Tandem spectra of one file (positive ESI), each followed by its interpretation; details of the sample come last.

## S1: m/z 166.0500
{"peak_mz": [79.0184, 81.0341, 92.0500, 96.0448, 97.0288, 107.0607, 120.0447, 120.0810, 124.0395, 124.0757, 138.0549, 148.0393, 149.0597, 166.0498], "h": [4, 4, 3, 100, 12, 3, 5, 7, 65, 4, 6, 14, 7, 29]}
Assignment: Composition C8H8NO3+; not identified further. It comes off at 7.8 min.
Peak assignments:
- 79.0184 = C5H3O+ (C3H5NO2 lost)
- 96.0448 = C5H6NO+ (C3H2O2 lost)
- 97.0288 = C5H5O2+ (C3H3NO lost)
- 120.0447 = C7H6NO+ (CH2O2 lost)
- 124.0395 = C6H6NO2+ (C2H2O lost)
- 138.0549 = C7H8NO2+ (CO lost)
- 148.0393 = C8H6NO2+ (H2O lost)
- 166.0498 = C8H8NO3+ precursor

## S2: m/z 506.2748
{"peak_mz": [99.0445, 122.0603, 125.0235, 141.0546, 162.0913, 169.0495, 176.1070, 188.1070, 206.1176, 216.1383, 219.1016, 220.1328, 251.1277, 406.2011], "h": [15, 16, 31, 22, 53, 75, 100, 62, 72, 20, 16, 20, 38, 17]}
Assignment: C27H40NO8+; most likely C27H39NO8 as [M+H]+. No structure assigned. It comes off at 8.1 min.
Peak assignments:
- 99.0445 = C5H7O2+
- 122.0603 = C7H8NO+
- 125.0235 = C6H5O3+
- 141.0546 = C7H9O3+
- 162.0913 = C10H12NO+
- 169.0495 = C8H9O4+
- 176.1070 = C11H14NO+
- 188.1070 = C12H14NO+
- 206.1176 = C12H16NO2+
- 216.1383 = C14H18NO+
- 219.1016 = C13H15O3+
- 220.1328 = C13H18NO2+
- 251.1277 = C14H19O4+
- 406.2011 = C25H28NO4+

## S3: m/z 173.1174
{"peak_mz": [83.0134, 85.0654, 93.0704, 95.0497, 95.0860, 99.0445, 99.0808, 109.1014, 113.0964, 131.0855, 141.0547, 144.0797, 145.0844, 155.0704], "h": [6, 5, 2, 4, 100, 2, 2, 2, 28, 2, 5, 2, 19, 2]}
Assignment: Composition C9H17O3+; not identified further. It comes off at 8.1 min.
Peak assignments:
- 83.0134 = C4H3O2+ (C5H14O lost)
- 85.0654 = C5H9O+ (C4H8O2 lost)
- 95.0497 = C6H7O+ (C3H10O2 lost)
- 95.0860 = C7H11+ (C2H6O3 lost)
- 113.0964 = C7H13O+ (C2H4O2 lost)

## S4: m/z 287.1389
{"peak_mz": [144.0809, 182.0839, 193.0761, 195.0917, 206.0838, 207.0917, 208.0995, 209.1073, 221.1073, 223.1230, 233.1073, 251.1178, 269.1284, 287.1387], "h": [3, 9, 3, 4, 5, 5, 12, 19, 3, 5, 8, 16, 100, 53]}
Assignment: Composition C16H19N2O3+; not identified further. Likely class: Harmala alkaloids. It comes off at 7.9 min.
Peak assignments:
- 195.0917 = C13H11N2+ (C3H8O3 lost)
- 207.0917 = C14H11N2+ (C2H8O3 lost)
- 208.0995 = C14H12N2+•
- 209.1073 = C14H13N2+ (C2H6O3 lost)
- 223.1230 = C15H15N2+ (CH2O2 + H2O lost)
- 233.1073 = C16H13N2+ (3 H2O lost)
- 251.1178 = C16H15N2O+ (2 H2O lost)
- 269.1284 = C16H17N2O2+ (H2O lost)
- 287.1387 = C16H19N2O3+ precursor

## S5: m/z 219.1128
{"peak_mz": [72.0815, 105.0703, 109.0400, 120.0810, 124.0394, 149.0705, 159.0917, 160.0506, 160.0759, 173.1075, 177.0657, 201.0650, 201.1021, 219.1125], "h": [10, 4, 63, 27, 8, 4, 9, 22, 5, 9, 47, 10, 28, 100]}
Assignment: C12H15N2O2+; most likely C12H14N2O2 as [M+H]+. No structure assigned. It comes off at 7.9 min.
Peak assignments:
- 72.0815 = C4H10N+
- 105.0703 = C8H9+
- 109.0400 = C5H5N2O+
- 120.0810 = C8H10N+ (C4H5NO2 lost)
- 124.0394 = C6H6NO2+ (C6H9N lost)
- 149.0705 = C8H9N2O+ (C4H6O lost)
- 159.0917 = C10H11N2+ (C2H4O2 lost)
- 160.0759 = C10H10NO+ (C2H5NO lost)
- 173.1075 = C11H13N2+ (CH2O2 lost)
- 177.0657 = C9H9N2O2+ (C3H6 lost)
- 201.1021 = C12H13N2O+ (H2O lost)
- 219.1125 = C12H15N2O2+ precursor

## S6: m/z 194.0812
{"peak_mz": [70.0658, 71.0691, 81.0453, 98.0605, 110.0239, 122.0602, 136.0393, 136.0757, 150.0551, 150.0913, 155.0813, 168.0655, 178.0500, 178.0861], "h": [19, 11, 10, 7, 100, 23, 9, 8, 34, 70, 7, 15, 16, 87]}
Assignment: Composition C10H12NO3+; not identified further. It comes off at 7.8 min.
Peak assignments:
- 70.0658 = C4H8N+
- 98.0605 = C5H8NO+ (C5H4O2 lost)
- 110.0239 = C5H4NO2+ (C5H8O lost)
- 122.0602 = C7H8NO+ (C3H4O2 lost)
- 136.0393 = C7H6NO2+ (C3H6O lost)
- 136.0757 = C8H10NO+ (C2H2O2 lost)
- 150.0551 = C8H8NO2+ (C2H4O lost)
- 150.0913 = C9H12NO+ (CO2 lost)
- 168.0655 = C8H10NO3+ (C2H2 lost)
- 178.0500 = C9H8NO3+ (CH4 lost)

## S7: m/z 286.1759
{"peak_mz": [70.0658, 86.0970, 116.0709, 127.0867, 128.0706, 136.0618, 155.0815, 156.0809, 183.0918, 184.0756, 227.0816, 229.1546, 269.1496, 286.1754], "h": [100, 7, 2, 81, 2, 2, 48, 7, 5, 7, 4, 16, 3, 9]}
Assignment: C13H24N3O4+; most likely C13H23N3O4 as [M+H]+. No structure assigned. It comes off at 7.5 min.
Chance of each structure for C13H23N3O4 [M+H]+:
- Gly-Pro-Ile, CCC(C)C(NC(=O)C1CCCN1C(=O)CN)C(=O)O 0.15
- Gly-Pro-Leu, CC(C)CC(NC(=O)C1CCCN1C(=O)CN)C(=O)O 0.10
- something else 0.75
Peak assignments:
- 70.0658 = C4H8N+
- 86.0970 = C5H12N+
- 127.0867 = C6H11N2O+
- 155.0815 = C7H11N2O2+
- 156.0809 = C11H10N+
- 183.0918 = C12H11N2+
- 229.1546 = C11H21N2O3+ (C2H3NO lost)
- 286.1754 = C13H24N3O4+ precursor

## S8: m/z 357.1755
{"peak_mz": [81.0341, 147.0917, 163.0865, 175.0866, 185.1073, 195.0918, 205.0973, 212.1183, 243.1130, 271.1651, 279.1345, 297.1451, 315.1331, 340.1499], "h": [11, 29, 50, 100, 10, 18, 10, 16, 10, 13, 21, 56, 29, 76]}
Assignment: Composition C15H25N4O6+; not identified further. Likely class: Benzene and substituted derivatives. It comes off at 7.9 min.
Peak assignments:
- 81.0341 = C5H5O+
- 147.0917 = C9H11N2+
- 163.0865 = C9H11N2O+
- 175.0866 = C10H11N2O+
- 185.1073 = C12H13N2+
- 195.0918 = C13H11N2+
- 205.0973 = C11H13N2O2+
- 212.1183 = C13H14N3+
- 243.1130 = C14H15N2O2+
- 271.1651 = C13H23N2O4+ (C2H2N2O2 lost)
- 279.1345 = C14H19N2O4+ (CH6N2O2 lost)
- 297.1451 = C14H21N2O5+ (CH4N2O lost)
- 340.1499 = C15H22N3O6+ (NH3 lost)

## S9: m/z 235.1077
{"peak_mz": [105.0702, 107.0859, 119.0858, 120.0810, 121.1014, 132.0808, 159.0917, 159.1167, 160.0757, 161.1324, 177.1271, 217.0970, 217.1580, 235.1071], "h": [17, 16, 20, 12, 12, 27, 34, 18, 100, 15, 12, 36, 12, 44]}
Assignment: C12H15N2O3+; most likely C12H14N2O3 as [M+H]+. No structure assigned. Likely class: Indoles and derivatives. It comes off at 8.1 min.
Chance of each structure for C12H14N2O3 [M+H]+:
- O=C(CO)NCCc1c[nH]c2ccc(O)cc12 (in silico) 0.21
- something else 0.79
Peak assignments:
- 105.0702 = C8H9+
- 107.0859 = C8H11+
- 119.0858 = C9H11+
- 120.0810 = C8H10N+
- 121.1014 = C9H13+
- 132.0808 = C9H10N+
- 159.0917 = C10H11N2+ (C2H4O3 lost)
- 160.0757 = C10H10NO+ (C2H5NO2 lost)
- 217.0970 = C12H13N2O2+ (H2O lost)
- 235.1071 = C12H15N2O3+ precursor

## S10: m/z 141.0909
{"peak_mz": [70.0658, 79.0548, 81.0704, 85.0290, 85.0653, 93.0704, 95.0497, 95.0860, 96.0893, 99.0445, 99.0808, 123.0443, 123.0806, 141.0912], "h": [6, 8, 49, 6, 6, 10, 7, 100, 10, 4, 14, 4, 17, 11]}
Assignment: Composition C8H13O2+; not identified further. It comes off at 8.1 min.
Chance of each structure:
- 3-(oxan-2-yl)propanoic acid, O=C(O)CCC1CCCCO1 as [M+H-H2O]+ 0.14
- Dimedone, CC1(C)CC(=O)CC(=O)C1 as [M+H]+ 0.10
- 5-(1-hydroxy-2-methylpropyl)oxolan-2-one, CC(C)C(O)C1CCC(=O)O1 as [M+H-H2O]+ 0.06
- something else 0.70
Peak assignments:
- 79.0548 = C6H7+ (C2H6O2 lost)
- 81.0704 = C6H9+ (C2H4O2 lost)
- 85.0290 = C4H5O2+ (C4H8 lost)
- 85.0653 = C5H9O+ (C3H4O lost)
- 93.0704 = C7H9+ (CH4O2 lost)
- 95.0497 = C6H7O+ (C2H6O lost)
- 95.0860 = C7H11+ (CH2O2 lost)
- 99.0445 = C5H7O2+ (C3H6 lost)
- 99.0808 = C6H11O+ (C2H2O lost)
- 123.0806 = C8H11O+ (H2O lost)
- 141.0912 = C8H13O2+ precursor

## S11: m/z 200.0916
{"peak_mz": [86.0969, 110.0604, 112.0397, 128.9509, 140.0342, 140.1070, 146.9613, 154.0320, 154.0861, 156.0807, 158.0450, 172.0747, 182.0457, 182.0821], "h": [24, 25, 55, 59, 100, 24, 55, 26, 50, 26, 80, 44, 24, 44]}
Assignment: Composition C9H14NO4+; not identified further. It comes off at 7.5 min.
Peak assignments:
- 86.0969 = C5H12N+
- 110.0604 = C6H8NO+ (C3H6O3 lost)
- 112.0397 = C5H6NO2+ (C4H8O2 lost)
- 140.0342 = C6H6NO3+ (C3H8O lost)
- 154.0861 = C8H12NO2+ (CH2O2 lost)
- 158.0450 = C6H8NO4+ (C3H6 lost)
- 182.0821 = C9H12NO3+ (H2O lost)

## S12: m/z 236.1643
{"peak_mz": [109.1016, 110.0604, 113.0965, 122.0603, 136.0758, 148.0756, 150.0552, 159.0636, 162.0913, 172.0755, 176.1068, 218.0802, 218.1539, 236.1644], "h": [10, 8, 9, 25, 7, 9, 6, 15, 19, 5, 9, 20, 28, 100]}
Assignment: Composition C14H22NO2+; not identified further. It comes off at 7.8 min.
Peak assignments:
- 109.1016 = C8H13+
- 110.0604 = C6H8NO+
- 113.0965 = C7H13O+
- 122.0603 = C7H8NO+
- 136.0758 = C8H10NO+
- 148.0756 = C9H10NO+ (C5H12O lost)
- 150.0552 = C8H8NO2+ (C6H14 lost)
- 162.0913 = C10H12NO+ (C4H10O lost)
- 176.1068 = C11H14NO+ (C3H8O lost)
- 218.1539 = C14H20NO+ (H2O lost)
- 236.1644 = C14H22NO2+ precursor

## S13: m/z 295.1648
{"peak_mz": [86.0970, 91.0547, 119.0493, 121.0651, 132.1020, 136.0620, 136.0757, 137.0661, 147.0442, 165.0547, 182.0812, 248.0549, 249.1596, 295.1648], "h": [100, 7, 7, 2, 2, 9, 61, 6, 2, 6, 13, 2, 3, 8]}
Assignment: Putatively Ile-Tyr (C15H22N2O4, [M+H]+): C(=O)(NC(Cc1ccc(O)cc1)C(=O)O)C(N)C(C)CC Isomers are not excluded. Belongs to Organic acids and derivatives / Carboxylic acids and derivatives. It comes off at 7.5 min.
Peak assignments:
- 86.0970 = C5H12N+
- 91.0547 = C7H7+
- 119.0493 = C8H7O+
- 136.0757 = C8H10NO+
- 147.0442 = C9H7O2+
- 165.0547 = C9H9O3+
- 182.0812 = C9H12NO3+
- 249.1596 = C14H21N2O2+ (CH2O2 lost)
- 295.1648 = C15H23N2O4+ precursor

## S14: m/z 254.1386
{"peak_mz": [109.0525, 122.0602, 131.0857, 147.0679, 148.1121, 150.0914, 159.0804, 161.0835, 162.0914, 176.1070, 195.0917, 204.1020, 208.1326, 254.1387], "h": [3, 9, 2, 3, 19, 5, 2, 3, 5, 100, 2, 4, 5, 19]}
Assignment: C13H20NO4+; most likely C13H19NO4 as [M+H]+. No structure assigned. Likely class: Carboxylic acids and derivatives. It comes off at 7.8 min.
Peak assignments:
- 122.0602 = C7H8NO+
- 148.1121 = C10H14N+
- 150.0914 = C9H12NO+
- 162.0914 = C10H12NO+ (C3H8O3 lost)
- 176.1070 = C11H14NO+ (C2H6O3 lost)
- 208.1326 = C12H18NO2+ (CH2O2 lost)
- 254.1387 = C13H20NO4+ precursor

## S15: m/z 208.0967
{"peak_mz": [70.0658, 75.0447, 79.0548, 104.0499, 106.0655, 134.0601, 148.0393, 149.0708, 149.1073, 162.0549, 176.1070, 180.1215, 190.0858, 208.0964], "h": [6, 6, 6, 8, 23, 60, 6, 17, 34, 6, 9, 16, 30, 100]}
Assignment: Composition C11H14NO3+; not identified further. It comes off at 8.1 min.
Peak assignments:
- 70.0658 = C4H8N+
- 75.0447 = C3H7O2+
- 79.0548 = C6H7+
- 104.0499 = C7H6N+
- 106.0655 = C7H8N+
- 134.0601 = C8H8NO+ (C3H6O2 lost)
- 148.0393 = C8H6NO2+ (C3H8O lost)
- 162.0549 = C9H8NO2+ (C2H6O lost)
- 190.0858 = C11H12NO2+ (H2O lost)
- 208.0964 = C11H14NO3+ precursor

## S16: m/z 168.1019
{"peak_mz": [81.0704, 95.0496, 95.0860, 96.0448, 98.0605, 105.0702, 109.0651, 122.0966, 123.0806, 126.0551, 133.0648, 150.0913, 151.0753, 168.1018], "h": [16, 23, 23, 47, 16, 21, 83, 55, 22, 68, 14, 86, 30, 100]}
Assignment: C9H14NO2+; most likely C9H13NO2 as [M+H]+. No structure assigned. It comes off at 7.7 min.
Peak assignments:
- 81.0704 = C6H9+ (C3H5NO2 lost)
- 95.0496 = C6H7O+ (C3H7NO lost)
- 95.0860 = C7H11+ (C2H3NO2 lost)
- 96.0448 = C5H6NO+ (C4H8O lost)
- 98.0605 = C5H8NO+ (C4H6O lost)
- 105.0702 = C8H9+ (CH5NO2 lost)
- 109.0651 = C7H9O+ (C2H5NO lost)
- 122.0966 = C8H12N+ (CH2O2 lost)
- 123.0806 = C8H11O+ (CH3NO lost)
- 126.0551 = C6H8NO2+ (C3H6 lost)
- 133.0648 = C9H9O+ (H2O + NH3 lost)
- 150.0913 = C9H12NO+ (H2O lost)
- 151.0753 = C9H11O2+ (NH3 lost)
- 168.1018 = C9H14NO2+ precursor

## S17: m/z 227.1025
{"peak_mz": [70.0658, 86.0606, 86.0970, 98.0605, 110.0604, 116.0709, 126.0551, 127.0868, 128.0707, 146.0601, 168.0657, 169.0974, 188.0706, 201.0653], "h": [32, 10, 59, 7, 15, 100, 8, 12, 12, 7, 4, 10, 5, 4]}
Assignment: Composition C10H15N2O4+; not identified further. Likely class: Carboxylic acids and derivatives. It comes off at 7.5 min.
Peak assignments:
- 70.0658 = C4H8N+
- 86.0606 = C4H8NO+
- 86.0970 = C5H12N+
- 98.0605 = C5H8NO+
- 110.0604 = C6H8NO+
- 116.0709 = C5H10NO2+
- 126.0551 = C6H8NO2+
- 127.0868 = C6H11N2O+
- 128.0707 = C6H10NO2+ (C4H5NO2 lost)
- 146.0601 = C9H8NO+ (CH7NO3 lost)
- 168.0657 = C8H10NO3+ (C2H5NO lost)
- 169.0974 = C8H13N2O2+ (C2H2O2 lost)

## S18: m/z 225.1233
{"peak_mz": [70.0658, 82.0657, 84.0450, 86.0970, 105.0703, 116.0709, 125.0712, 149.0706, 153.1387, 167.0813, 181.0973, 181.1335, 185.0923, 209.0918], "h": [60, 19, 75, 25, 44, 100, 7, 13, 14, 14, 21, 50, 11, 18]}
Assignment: Composition C11H17N2O3+; not identified further. Likely class: Carboxylic acids and derivatives. It comes off at 7.4 min.
Peak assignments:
- 70.0658 = C4H8N+
- 82.0657 = C5H8N+
- 84.0450 = C4H6NO+
- 86.0970 = C5H12N+
- 105.0703 = C8H9+
- 116.0709 = C5H10NO2+
- 125.0712 = C6H9N2O+
- 149.0706 = C8H9N2O+ (C3H8O2 lost)
- 153.1387 = C9H17N2+ (C2O3 lost)
- 167.0813 = C8H11N2O2+ (C3H6O lost)
- 181.0973 = C9H13N2O2+ (C2H4O lost)
- 181.1335 = C10H17N2O+ (CO2 lost)
- 185.0923 = C8H13N2O3+ (C3H4 lost)
- 209.0918 = C10H13N2O3+ (CH4 lost)

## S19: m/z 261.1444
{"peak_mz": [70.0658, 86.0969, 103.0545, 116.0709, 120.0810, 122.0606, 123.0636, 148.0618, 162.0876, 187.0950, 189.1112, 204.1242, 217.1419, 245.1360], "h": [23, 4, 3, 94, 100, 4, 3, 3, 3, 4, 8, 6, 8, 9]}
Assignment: Composition C11H21N2O5+; not identified further. Likely class: Carboxylic acids and derivatives. It comes off at 7.8 min.
Peak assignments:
- 70.0658 = C4H8N+
- 86.0969 = C5H12N+
- 116.0709 = C5H10NO2+
- 120.0810 = C8H10N+
- 204.1242 = C9H18NO4+ (C2H3NO lost)

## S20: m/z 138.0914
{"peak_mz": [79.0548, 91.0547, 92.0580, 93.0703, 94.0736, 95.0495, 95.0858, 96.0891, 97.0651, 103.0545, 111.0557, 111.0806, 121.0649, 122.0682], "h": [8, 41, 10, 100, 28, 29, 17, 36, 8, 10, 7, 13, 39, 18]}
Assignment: Composition C8H12NO+; not identified further. It comes off at 7.9 min.
Peak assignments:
- 79.0548 = C6H7+ (C2H5NO lost)
- 91.0547 = C7H7+ (CH5NO lost)
- 93.0703 = C7H9+ (CH3NO lost)
- 95.0495 = C6H7O+ (C2H5N lost)
- 95.0858 = C7H11+ (HNCO lost)
- 97.0651 = C6H9O+ (C2H3N lost)
- 103.0545 = C8H7+ (H2O + NH3 lost)
- 111.0806 = C7H11O+ (HCN lost)
- 121.0649 = C8H9O+ (NH3 lost)

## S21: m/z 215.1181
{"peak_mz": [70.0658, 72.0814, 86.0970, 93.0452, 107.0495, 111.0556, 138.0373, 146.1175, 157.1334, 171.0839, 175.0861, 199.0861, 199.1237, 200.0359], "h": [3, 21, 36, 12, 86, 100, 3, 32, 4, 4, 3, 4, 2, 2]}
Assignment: Composition C13H15N2O+; not identified further. It comes off at 7.7 min.
Peak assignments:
- 72.0814 = C4H10N+
- 93.0452 = C5H5N2+
- 107.0495 = C7H7O+
- 111.0556 = C5H7N2O+
- 199.0861 = C12H11N2O+ (CH4 lost)

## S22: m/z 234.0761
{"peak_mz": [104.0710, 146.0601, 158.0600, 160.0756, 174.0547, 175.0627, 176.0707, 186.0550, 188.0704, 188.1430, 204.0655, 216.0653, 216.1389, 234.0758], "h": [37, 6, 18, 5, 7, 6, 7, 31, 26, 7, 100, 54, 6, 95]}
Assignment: Composition C12H12NO4+; not identified further. It comes off at 8.0 min.
Peak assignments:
- 146.0601 = C9H8NO+ (C3H4O3 lost)
- 158.0600 = C10H8NO+ (C2H4O3 lost)
- 160.0756 = C10H10NO+ (C2H2O3 lost)
- 174.0547 = C10H8NO2+ (C2H4O2 lost)
- 176.0707 = C10H10NO2+ (C2H2O2 lost)
- 186.0550 = C11H8NO2+ (CH4O2 lost)
- 188.0704 = C11H10NO2+ (CH2O2 lost)
- 204.0655 = C11H10NO3+ (CH2O lost)
- 216.0653 = C12H10NO3+ (H2O lost)
- 234.0758 = C12H12NO4+ precursor

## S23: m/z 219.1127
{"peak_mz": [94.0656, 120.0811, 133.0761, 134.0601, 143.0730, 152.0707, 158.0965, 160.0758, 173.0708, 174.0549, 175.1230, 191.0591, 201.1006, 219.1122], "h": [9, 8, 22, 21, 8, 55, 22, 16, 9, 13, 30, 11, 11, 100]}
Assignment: C12H15N2O2+; most likely C12H14N2O2 as [M+H]+. No structure assigned. It comes off at 7.4 min.
Peak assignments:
- 94.0656 = C6H8N+
- 120.0811 = C8H10N+ (C4H5NO2 lost)
- 133.0761 = C8H9N2+ (C4H6O2 lost)
- 134.0601 = C8H8NO+ (C4H7NO lost)
- 143.0730 = C10H9N+•
- 152.0707 = C8H10NO2+ (C4H5N lost)
- 158.0965 = C11H12N+ (CH3NO2 lost)
- 160.0758 = C10H10NO+ (C2H5NO lost)
- 173.0708 = C10H9N2O+ (C2H6O lost)
- 174.0549 = C10H8NO2+ (C2H7N lost)
- 175.1230 = C11H15N2+ (CO2 lost)
- 219.1122 = C12H15N2O2+ precursor

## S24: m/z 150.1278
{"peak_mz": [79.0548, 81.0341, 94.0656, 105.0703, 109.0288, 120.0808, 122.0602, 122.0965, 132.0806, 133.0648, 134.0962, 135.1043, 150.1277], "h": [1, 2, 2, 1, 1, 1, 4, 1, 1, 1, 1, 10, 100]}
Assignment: Composition C10H16N+; not identified further. It comes off at 7.6 min.
Peak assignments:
- 79.0548 = C6H7+ (C4H9N lost)
- 94.0656 = C6H8N+ (C4H8 lost)
- 105.0703 = C8H9+ (C2H7N lost)
- 120.0808 = C8H10N+ (C2H6 lost)
- 122.0965 = C8H12N+ (C2H4 lost)
- 134.0962 = C9H12N+ (CH4 lost)
- 135.1043 = C9H13N+•
- 150.1277 = C10H16N+ precursor

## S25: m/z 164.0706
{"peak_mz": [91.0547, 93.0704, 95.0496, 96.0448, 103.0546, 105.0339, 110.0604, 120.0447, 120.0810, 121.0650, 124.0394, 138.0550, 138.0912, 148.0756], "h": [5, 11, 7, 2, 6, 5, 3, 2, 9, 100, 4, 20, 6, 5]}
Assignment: Composition C9H10NO2+; not identified further. It comes off at 8.1 min.
Peak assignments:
- 91.0547 = C7H7+ (C2H3NO2 lost)
- 93.0704 = C7H9+ (C2HNO2 lost)
- 95.0496 = C6H7O+ (C3H3NO lost)
- 103.0546 = C8H7+ (CH3NO2 lost)
- 105.0339 = C7H5O+ (C2H5NO lost)
- 120.0810 = C8H10N+ (CO2 lost)
- 121.0650 = C8H9O+ (HNCO lost)
- 138.0550 = C7H8NO2+ (C2H2 lost)

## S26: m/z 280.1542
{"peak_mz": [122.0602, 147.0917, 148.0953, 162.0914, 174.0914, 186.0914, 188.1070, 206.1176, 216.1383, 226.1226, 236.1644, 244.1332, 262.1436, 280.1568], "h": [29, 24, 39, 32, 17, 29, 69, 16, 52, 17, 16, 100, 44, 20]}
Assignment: Composition C15H22NO4+; not identified further. It comes off at 7.8 min.
Peak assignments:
- 122.0602 = C7H8NO+
- 162.0914 = C10H12NO+
- 174.0914 = C11H12NO+
- 186.0914 = C12H12NO+ (C3H10O3 lost)
- 188.1070 = C12H14NO+ (C3H8O3 lost)
- 206.1176 = C12H16NO2+ (C3H6O2 lost)
- 216.1383 = C14H18NO+ (CH2O2 + H2O lost)
- 226.1226 = C15H16NO+ (3 H2O lost)
- 236.1644 = C14H22NO2+ (CO2 lost)
- 244.1332 = C15H18NO2+ (2 H2O lost)
- 262.1436 = C15H20NO3+ (H2O lost)
- 280.1568 = C15H22NO4+ precursor

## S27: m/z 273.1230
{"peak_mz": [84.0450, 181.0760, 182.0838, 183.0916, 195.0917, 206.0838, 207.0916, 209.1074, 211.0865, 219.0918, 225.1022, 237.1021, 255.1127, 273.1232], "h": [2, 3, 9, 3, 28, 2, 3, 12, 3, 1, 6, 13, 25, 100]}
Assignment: C15H17N2O3+; most likely C15H16N2O3 as [M+H]+. No structure assigned. Likely class: Harmala alkaloids. It comes off at 7.8 min.
Chance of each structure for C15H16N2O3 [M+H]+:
- OCC(O)C(O)Cc1nccc2c1[nH]c1ccccc12 (in silico) 0.19
- 4-(9H-Pyrido[3,4-b]indol-1-yl)-1,2,4-butanetriol, OCC(O)CC(O)c1nccc2c1[nH]c1ccccc12 0.04
- something else 0.77
Peak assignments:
- 84.0450 = C4H6NO+
- 181.0760 = C12H9N2+ (C3H8O3 lost)
- 182.0838 = C12H10N2+•
- 183.0916 = C12H11N2+ (C3H6O3 lost)
- 195.0917 = C13H11N2+ (C2H6O3 lost)
- 207.0916 = C14H11N2+ (CH6O3 lost)
- 209.1074 = C14H13N2+ (CH2O2 + H2O lost)
- 211.0865 = C13H11N2O+ (C2H6O2 lost)
- 219.0918 = C15H11N2+ (3 H2O lost)
- 225.1022 = C14H13N2O+ (CH4O2 lost)
- 237.1021 = C15H13N2O+ (2 H2O lost)
- 255.1127 = C15H15N2O2+ (H2O lost)
- 273.1232 = C15H17N2O3+ precursor

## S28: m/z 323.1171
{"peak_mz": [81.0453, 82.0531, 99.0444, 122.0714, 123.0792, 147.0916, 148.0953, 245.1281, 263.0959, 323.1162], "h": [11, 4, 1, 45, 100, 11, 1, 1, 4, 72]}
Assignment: Composition C14H19N4O3S+; not identified further. Likely class: Diazines. It comes off at 7.8 min.
Chance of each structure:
- Cc1ncc(C[n+]2csc(CCOC(=O)CO)c2C)c(N)n1 as [M]+ 0.25
- CC(=O)OCCc1sc(=O)n(Cc2cnc(C)nc2N)c1C as [M+H]+ (in silico) 0.04
- something else 0.71
Peak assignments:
- 81.0453 = C4H5N2+
- 122.0714 = C6H8N3+
- 123.0792 = C6H9N3+•
- 147.0916 = C9H11N2+
- 323.1162 = C14H19N4O3S+ precursor

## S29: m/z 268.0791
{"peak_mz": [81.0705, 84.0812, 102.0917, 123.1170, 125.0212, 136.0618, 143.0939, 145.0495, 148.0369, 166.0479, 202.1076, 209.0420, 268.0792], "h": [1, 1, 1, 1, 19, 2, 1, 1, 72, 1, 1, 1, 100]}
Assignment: Composition C10H15NNaO6+; not identified further. Another ion of the same compound would help confirm this. It comes off at 7.6 min.
Peak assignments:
- 125.0212 = C4H6NaO3+
- 148.0369 = C6H7NNaO2+
- 268.0792 = C10H15NNaO6+ precursor

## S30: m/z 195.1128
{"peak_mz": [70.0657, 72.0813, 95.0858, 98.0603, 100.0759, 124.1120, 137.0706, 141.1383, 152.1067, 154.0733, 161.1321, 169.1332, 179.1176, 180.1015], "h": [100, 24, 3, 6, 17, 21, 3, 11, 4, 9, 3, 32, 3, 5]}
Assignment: Composition C10H15N2O2+; not identified further. It comes off at 8.0 min.
Chance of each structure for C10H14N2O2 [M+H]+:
- O=C1C2CCCN2C(=O)C2CCCN12 0.38
- C=CCC1NC(=O)C2CCCN2C1=O 0.16
- 3,6-bis(prop-2-enyl)piperazine-2,5-dione, C=CCC1NC(=O)C(CC=C)NC1=O 0.15
- O=C1NC2(CCC2)C(=O)N2CCCC12 0.03
- something else 0.28
Peak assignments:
- 70.0657 = C4H8N+
- 72.0813 = C4H10N+
- 98.0603 = C5H8NO+ (C5H7NO lost)
- 100.0759 = C5H10NO+ (C5H5NO lost)
- 124.1120 = C8H14N+ (C2HNO2 lost)
- 152.1067 = C9H14NO+ (HNCO lost)

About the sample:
Sample origin: Streptomyces sp. 11-1-2
Acquired on: Q Exactive
Sample metadata: strain: 11-1-2; material: agar culture ethyl acetate extract; time: 14 days; genotype: wild type; medium: yeast extract-malt extract-starch agar
Dataset: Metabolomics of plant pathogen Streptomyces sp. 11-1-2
